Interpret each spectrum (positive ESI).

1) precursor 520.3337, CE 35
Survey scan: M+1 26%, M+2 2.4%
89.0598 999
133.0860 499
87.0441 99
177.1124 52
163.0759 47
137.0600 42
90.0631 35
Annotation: Tentative: undecaethylene glycol (C22H46O12, [M+NH4]+), C(CO)OCCOCCOCCOCCOCCOCCOCCOCCOCCOCCO, or a close isomer. tR 365 s.
Fragment ions: 87.0441: C4H7O2+; 89.0598: C4H9O2+; 133.0860: C6H13O3+; 177.1124: C8H17O4+

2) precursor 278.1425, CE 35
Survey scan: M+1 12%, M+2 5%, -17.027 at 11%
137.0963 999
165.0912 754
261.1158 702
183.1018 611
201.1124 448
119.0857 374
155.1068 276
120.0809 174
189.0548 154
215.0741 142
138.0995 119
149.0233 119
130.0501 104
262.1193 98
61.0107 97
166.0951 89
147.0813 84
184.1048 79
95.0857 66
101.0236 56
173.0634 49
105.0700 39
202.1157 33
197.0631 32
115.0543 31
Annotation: The ion is C12H24NO4S+. Estimated probability 0.99. tR 364 s.
Fragment ions: 61.0107: C2H5S+; 95.0857: C7H11+; 101.0236: C4H5O3+; 119.0857: C9H11+; 137.0963: C9H13O+; 147.0813: C10H11O+; 155.1068: C9H15O2+; 165.0912: C10H13O2+; 173.0634: C8H13O2S+; 183.1018: C10H15O3+ (loss of C2H9NOS); 201.1124: C10H17O4+ (loss of C2H7NS); 215.0741: C10H15O3S+ (loss of C2H9NO); 261.1158: C12H21O4S+ (loss of NH3)

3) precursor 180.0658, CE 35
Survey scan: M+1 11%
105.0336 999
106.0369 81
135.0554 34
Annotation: The ion is C9H10NO3+. Estimated probability 1.00. tR 368 s.
Fragment ions: 105.0336: C7H5O+ (loss of C2H5NO2)

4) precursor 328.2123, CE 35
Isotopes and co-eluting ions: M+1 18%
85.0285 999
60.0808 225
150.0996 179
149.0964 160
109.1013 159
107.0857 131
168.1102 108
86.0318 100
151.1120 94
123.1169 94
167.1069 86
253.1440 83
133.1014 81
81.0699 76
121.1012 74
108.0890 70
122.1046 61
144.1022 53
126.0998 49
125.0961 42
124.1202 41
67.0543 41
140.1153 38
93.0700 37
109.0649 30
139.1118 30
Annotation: acylcarnitine; CAR 10:2;O; C17H29NO5; [M+H]+. The places of the oxygens and of any double bond are not determined. tR 368 s.
Fragment ions: 60.0808: C3H10N+; 67.0543: C5H7+; 81.0699: C6H9+; 85.0285: C4H5O2+; 107.0857: C8H11+; 109.1013: C8H13+; 121.1012: C9H13+; 123.1169: C9H15+; 125.0961: C8H13O+; 133.1014: C10H13+; 144.1022: C7H14NO2+; 149.0964: C10H13O+; 151.1120: C10H15O+; 167.1069: C10H15O2+; 253.1440: C14H21O4+ (loss of C3H9NO)

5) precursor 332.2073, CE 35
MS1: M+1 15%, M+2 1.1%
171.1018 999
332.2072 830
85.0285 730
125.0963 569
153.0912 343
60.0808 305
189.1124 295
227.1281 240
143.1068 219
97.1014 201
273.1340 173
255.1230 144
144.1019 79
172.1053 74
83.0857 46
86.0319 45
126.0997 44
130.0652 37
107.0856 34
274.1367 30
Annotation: [M+H]+ of CAR 9:1;O2, C16H29NO6 (rule-based lipid annotation). tR 365 s.
Fragment ions: 60.0808: C3H10N+; 83.0857: C6H11+; 85.0285: C4H5O2+; 97.1014: C7H13+; 125.0963: C8H13O+; 143.1068: C8H15O2+; 144.1019: C7H14NO2+; 153.0912: C9H13O2+; 171.1018: C9H15O3+; 189.1124: C9H17O4+; 227.1281: C12H19O4+; 255.1230: C13H19O5+ (loss of C3H11NO); 273.1340: C13H21O6+ (loss of C3H9N); 332.2072: C16H30NO6+ precursor

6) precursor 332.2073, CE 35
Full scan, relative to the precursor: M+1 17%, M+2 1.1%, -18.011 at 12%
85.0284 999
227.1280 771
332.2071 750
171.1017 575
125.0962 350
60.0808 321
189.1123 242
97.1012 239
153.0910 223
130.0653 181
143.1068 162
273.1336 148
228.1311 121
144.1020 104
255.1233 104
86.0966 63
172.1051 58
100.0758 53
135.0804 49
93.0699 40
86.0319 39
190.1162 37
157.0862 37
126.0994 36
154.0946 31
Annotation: Lipid: CAR 9:1;O2 (C16H29NO6, [M+H]+). tR 367 s.
Fragment ions: 60.0808: C3H10N+; 85.0284: C4H5O2+; 86.0966: C5H12N+; 97.1012: C7H13+; 100.0758: C5H10NO+; 125.0962: C8H13O+; 130.0653: C9H8N+; 135.0804: C9H11O+; 143.1068: C8H15O2+; 144.1020: C7H14NO2+; 153.0910: C9H13O2+; 171.1017: C9H15O3+; 189.1123: C9H17O4+; 227.1280: C12H19O4+; 255.1233: C13H19O5+ (loss of C3H11NO); 273.1336: C13H21O6+ (loss of C3H9N); 332.2071: C16H30NO6+ precursor

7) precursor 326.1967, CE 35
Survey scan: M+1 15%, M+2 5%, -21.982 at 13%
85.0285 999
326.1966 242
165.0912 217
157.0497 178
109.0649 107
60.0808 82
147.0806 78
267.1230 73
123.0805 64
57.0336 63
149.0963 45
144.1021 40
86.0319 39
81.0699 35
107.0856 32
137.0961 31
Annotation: Fragments are those of a acylcarnitine. Mass fits CAR 10:3;O, C17H27NO5, as [M+H]+. tR 367 s.
Fragment ions: 57.0336: C3H5O+; 60.0808: C3H10N+; 85.0285: C4H5O2+; 109.0649: C7H9O+; 123.0805: C8H11O+; 147.0806: C10H11O+; 149.0963: C10H13O+; 157.0497: C7H9O4+; 165.0912: C10H13O2+; 267.1230: C14H19O5+ (loss of C3H9N); 326.1966: C17H28NO5+ precursor

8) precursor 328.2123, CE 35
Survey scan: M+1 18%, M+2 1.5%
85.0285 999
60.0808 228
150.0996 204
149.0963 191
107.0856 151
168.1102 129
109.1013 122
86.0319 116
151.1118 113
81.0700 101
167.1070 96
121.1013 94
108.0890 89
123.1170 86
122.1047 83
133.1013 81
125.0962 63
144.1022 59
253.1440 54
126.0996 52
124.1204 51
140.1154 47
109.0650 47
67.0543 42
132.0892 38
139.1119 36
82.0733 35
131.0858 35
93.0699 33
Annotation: Fragments are those of a acylcarnitine. Mass fits CAR 10:2;O, C17H29NO5, as [M+H]+. tR 368 s.
Fragment ions: 60.0808: C3H10N+; 67.0543: C5H7+; 81.0700: C6H9+; 85.0285: C4H5O2+; 107.0856: C8H11+; 109.0650: C7H9O+; 109.1013: C8H13+; 121.1013: C9H13+; 123.1170: C9H15+; 125.0962: C8H13O+; 133.1013: C10H13+; 144.1022: C7H14NO2+; 149.0963: C10H13O+; 151.1118: C10H15O+; 167.1070: C10H15O2+; 253.1440: C14H21O4+ (loss of C3H9NO)

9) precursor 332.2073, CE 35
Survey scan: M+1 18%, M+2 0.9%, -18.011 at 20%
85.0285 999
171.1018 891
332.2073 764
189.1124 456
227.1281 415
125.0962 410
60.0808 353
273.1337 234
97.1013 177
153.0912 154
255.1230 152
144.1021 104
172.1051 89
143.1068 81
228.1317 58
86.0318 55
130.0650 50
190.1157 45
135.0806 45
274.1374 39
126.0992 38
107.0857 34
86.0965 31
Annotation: Lipid: CAR 9:1;O2 (C16H29NO6, [M+H]+). Only the carbons, unsaturation and extra oxygens of the chain are known. tR 368 s.
Fragment ions: 60.0808: C3H10N+; 85.0285: C4H5O2+; 97.1013: C7H13+; 125.0962: C8H13O+; 130.0650: C9H8N+; 135.0806: C9H11O+; 143.1068: C8H15O2+; 144.1021: C7H14NO2+; 153.0912: C9H13O2+; 171.1018: C9H15O3+; 189.1124: C9H17O4+; 227.1281: C12H19O4+; 255.1230: C13H19O5+ (loss of C3H11NO); 273.1337: C13H21O6+ (loss of C3H9N); 332.2073: C16H30NO6+ precursor

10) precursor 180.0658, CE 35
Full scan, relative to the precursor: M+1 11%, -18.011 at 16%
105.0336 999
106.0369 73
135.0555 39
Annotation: The ion is C9H10NO3+. Estimated probability 1.00. tR 367 s.
Fragment ions: 105.0336: C7H5O+ (loss of C2H5NO2)

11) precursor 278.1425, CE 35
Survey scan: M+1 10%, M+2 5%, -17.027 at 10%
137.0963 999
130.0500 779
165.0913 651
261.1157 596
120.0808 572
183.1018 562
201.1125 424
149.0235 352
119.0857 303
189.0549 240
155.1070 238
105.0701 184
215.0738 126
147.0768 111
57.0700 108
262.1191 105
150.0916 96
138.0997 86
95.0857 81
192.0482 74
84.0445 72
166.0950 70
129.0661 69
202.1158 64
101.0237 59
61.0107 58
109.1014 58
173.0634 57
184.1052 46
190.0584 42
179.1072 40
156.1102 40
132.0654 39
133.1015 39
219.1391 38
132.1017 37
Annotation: The ion is C12H24NO4S+. Estimated probability 0.97. tR 366 s.
Fragment ions: 57.0700: C4H9+; 61.0107: C2H5S+; 95.0857: C7H11+; 101.0237: C4H5O3+; 105.0701: C8H9+; 109.1014: C8H13+; 119.0857: C9H11+; 137.0963: C9H13O+; 150.0916: C9H12NO+; 155.1070: C9H15O2+; 165.0913: C10H13O2+; 173.0634: C8H13O2S+; 179.1072: C11H15O2+ (loss of CH9NO2S); 183.1018: C10H15O3+ (loss of C2H9NOS); 201.1125: C10H17O4+ (loss of C2H7NS); 215.0738: C10H15O3S+ (loss of C2H9NO); 261.1157: C12H21O4S+ (loss of NH3)

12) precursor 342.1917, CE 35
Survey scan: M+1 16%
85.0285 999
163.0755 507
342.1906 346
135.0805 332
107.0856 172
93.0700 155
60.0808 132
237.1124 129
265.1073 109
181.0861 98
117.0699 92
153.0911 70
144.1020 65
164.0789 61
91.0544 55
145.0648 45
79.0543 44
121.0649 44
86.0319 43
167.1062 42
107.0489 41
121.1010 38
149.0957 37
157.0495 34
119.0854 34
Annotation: CAR 10:3;O2, C17H27NO6, [M+H]+; acylcarnitine by its class-specific fragments. tR 365 s.
Fragment ions: 60.0808: C3H10N+; 79.0543: C6H7+; 85.0285: C4H5O2+; 91.0544: C7H7+; 93.0700: C7H9+; 107.0489: C7H7O+; 107.0856: C8H11+; 117.0699: C9H9+; 121.0649: C8H9O+; 135.0805: C9H11O+; 144.1020: C7H14NO2+; 145.0648: C10H9O+; 153.0911: C9H13O2+; 163.0755: C10H11O2+; 167.1062: C10H15O2+; 181.0861: C10H13O3+; 237.1124: C13H17O4+; 265.1073: C14H17O5+ (loss of C3H11NO); 342.1906: C17H28NO6+ precursor

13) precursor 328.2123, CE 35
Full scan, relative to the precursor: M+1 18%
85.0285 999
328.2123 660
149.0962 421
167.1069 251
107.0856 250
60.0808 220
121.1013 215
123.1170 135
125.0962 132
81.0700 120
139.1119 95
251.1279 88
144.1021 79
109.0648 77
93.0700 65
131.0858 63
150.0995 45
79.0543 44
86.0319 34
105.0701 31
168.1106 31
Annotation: acylcarnitine; CAR 10:2;O; C17H29NO5; [M+H]+. tR 366 s.
Fragment ions: 60.0808: C3H10N+; 79.0543: C6H7+; 81.0700: C6H9+; 85.0285: C4H5O2+; 93.0700: C7H9+; 107.0856: C8H11+; 109.0648: C7H9O+; 121.1013: C9H13+; 123.1170: C9H15+; 125.0962: C8H13O+; 131.0858: C10H11+; 139.1119: C9H15O+; 144.1021: C7H14NO2+; 149.0962: C10H13O+; 167.1069: C10H15O2+; 251.1279: C14H19O4+ (loss of C3H11NO); 328.2123: C17H30NO5+ precursor

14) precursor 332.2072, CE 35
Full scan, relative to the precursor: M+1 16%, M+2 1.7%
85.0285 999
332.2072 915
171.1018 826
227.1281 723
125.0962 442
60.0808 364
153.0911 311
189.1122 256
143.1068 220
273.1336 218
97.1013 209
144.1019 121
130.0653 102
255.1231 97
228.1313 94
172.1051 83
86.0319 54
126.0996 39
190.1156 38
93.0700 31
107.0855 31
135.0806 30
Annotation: [M+H]+ of CAR 9:1;O2, C16H29NO6 (rule-based lipid annotation). tR 366 s.
Fragment ions: 60.0808: C3H10N+; 85.0285: C4H5O2+; 97.1013: C7H13+; 125.0962: C8H13O+; 130.0653: C9H8N+; 143.1068: C8H15O2+; 144.1019: C7H14NO2+; 153.0911: C9H13O2+; 171.1018: C9H15O3+; 189.1122: C9H17O4+; 227.1281: C12H19O4+; 255.1231: C13H19O5+ (loss of C3H11NO); 273.1336: C13H21O6+ (loss of C3H9N); 332.2072: C16H30NO6+ precursor

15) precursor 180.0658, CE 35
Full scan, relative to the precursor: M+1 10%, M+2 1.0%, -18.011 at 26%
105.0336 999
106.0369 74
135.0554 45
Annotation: The ion is C9H10NO3+. Estimated probability 1.00. tR 366 s.
Fragment ions: 105.0336: C7H5O+ (loss of C2H5NO2)

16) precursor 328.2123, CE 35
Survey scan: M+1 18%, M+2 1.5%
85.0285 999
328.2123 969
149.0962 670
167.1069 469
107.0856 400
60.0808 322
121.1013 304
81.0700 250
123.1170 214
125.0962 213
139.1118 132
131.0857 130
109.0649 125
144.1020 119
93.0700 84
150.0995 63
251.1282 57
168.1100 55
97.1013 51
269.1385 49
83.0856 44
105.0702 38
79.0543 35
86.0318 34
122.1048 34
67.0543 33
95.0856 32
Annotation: [M+H]+ of CAR 10:2;O, C17H29NO5 (rule-based lipid annotation). tR 367 s.
Fragment ions: 60.0808: C3H10N+; 81.0700: C6H9+; 83.0856: C6H11+; 85.0285: C4H5O2+; 93.0700: C7H9+; 97.1013: C7H13+; 107.0856: C8H11+; 109.0649: C7H9O+; 121.1013: C9H13+; 123.1170: C9H15+; 125.0962: C8H13O+; 131.0857: C10H11+; 139.1118: C9H15O+; 144.1020: C7H14NO2+; 149.0962: C10H13O+; 167.1069: C10H15O2+; 251.1282: C14H19O4+ (loss of C3H11NO); 269.1385: C14H21O5+ (loss of C3H9N); 328.2123: C17H30NO5+ precursor

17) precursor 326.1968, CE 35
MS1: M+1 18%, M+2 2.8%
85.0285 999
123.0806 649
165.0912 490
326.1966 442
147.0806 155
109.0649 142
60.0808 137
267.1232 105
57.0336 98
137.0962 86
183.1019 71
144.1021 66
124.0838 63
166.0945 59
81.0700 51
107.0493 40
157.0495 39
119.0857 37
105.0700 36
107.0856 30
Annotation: CAR 10:3;O, C17H27NO5, [M+H]+; acylcarnitine by its class-specific fragments. The places of the oxygens and of any double bond are not determined. tR 365 s.
Fragment ions: 57.0336: C3H5O+; 60.0808: C3H10N+; 81.0700: C6H9+; 85.0285: C4H5O2+; 109.0649: C7H9O+; 123.0806: C8H11O+; 137.0962: C9H13O+; 144.1021: C7H14NO2+; 147.0806: C10H11O+; 165.0912: C10H13O2+; 183.1019: C10H15O3+; 267.1232: C14H19O5+ (loss of C3H9N); 326.1966: C17H28NO5+ precursor

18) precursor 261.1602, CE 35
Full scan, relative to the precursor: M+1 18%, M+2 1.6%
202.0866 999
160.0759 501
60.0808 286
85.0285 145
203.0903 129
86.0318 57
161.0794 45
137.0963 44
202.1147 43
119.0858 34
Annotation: The ion is C15H21N2O2+. Likely class: Carboxylic acids and derivatives. Estimated probability 1.00. tR 365 s.
Fragment ions: 60.0808: C3H10N+; 85.0285: C4H5O2+; 137.0963: C9H13O+; 160.0759: C10H10NO+; 202.0866: C12H12NO2+ (loss of C3H9N)

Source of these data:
Instrument: Thermo Orbitrap Exploris 480
Run details: run type: pooled QC; sample source: Solvent Mixture; chromatography: Reversed phase; ACQUITY UPLC HSS C18 (100 x 2.1mm,1.8um); material: Urine
Dataset: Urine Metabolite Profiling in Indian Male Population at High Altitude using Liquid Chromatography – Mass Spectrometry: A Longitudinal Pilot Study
